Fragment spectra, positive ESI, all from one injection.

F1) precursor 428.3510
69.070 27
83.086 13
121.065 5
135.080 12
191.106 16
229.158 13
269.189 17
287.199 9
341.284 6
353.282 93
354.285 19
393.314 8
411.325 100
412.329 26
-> Composition C28H46NO2+; not identified further. It comes off at 12.3 min.
Peaks:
411.325 = C28H43O2+ (NH3 lost)
393.314 = C28H41O+ (H2O + NH3 lost)
353.282 = C25H37O+ (C3H9NO lost)
341.284 = C24H37O+ (C4H9NO lost)
287.199 = C19H27O2+
269.189 = C19H25O+
229.158 = C16H21O+
191.106 = C12H15O2+
135.080 = C9H11O+
121.065 = C8H9O+
83.086 = C6H11+
69.070 = C5H9+

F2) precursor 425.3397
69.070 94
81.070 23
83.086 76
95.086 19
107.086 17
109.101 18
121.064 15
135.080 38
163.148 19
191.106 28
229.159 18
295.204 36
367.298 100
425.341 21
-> Composition C29H45O2+; not identified further. It comes off at 12.5 min.
Peaks:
425.341 = C29H45O2+ precursor
367.298 = C26H39O+ (C3H6O lost)
295.204 = C21H27O+
229.159 = C16H21O+
191.106 = C12H15O2+
163.148 = C12H19+
135.080 = C9H11O+
121.064 = C8H9O+
109.101 = C8H13+
107.086 = C8H11+
95.086 = C7H11+
83.086 = C6H11+
81.070 = C6H9+
69.070 = C5H9+

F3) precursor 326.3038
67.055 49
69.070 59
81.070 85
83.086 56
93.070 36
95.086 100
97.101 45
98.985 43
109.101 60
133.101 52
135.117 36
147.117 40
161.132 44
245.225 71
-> Composition C20H40NO2+; not identified further. It comes off at 12.8 min.
Peaks:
245.225 = C18H29+ (C2H11NO2 lost)
161.132 = C12H17+
147.117 = C11H15+
135.117 = C10H15+
133.101 = C10H13+
109.101 = C8H13+
97.101 = C7H13+
95.086 = C7H11+
93.070 = C7H9+
83.086 = C6H11+
81.070 = C6H9+
69.070 = C5H9+
67.055 = C5H7+

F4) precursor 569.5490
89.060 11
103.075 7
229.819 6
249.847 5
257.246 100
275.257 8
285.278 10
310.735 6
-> Composition C36H73O4+; not identified further. Class: Fatty Acyls. It comes off at 13.7 min.
Candidates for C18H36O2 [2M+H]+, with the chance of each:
ethyl hexadecanoate, CCCCCCCCCCCCCCCC(=O)OCC 0.30
something else 0.70
Peaks:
285.278 = C18H37O2+
275.257 = C16H35O3+
257.246 = C16H33O2+
103.075 = C5H11O2+

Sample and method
Organisms in the study include: Bacteria, Fungi
MS platform: Q Exactive Plus
Study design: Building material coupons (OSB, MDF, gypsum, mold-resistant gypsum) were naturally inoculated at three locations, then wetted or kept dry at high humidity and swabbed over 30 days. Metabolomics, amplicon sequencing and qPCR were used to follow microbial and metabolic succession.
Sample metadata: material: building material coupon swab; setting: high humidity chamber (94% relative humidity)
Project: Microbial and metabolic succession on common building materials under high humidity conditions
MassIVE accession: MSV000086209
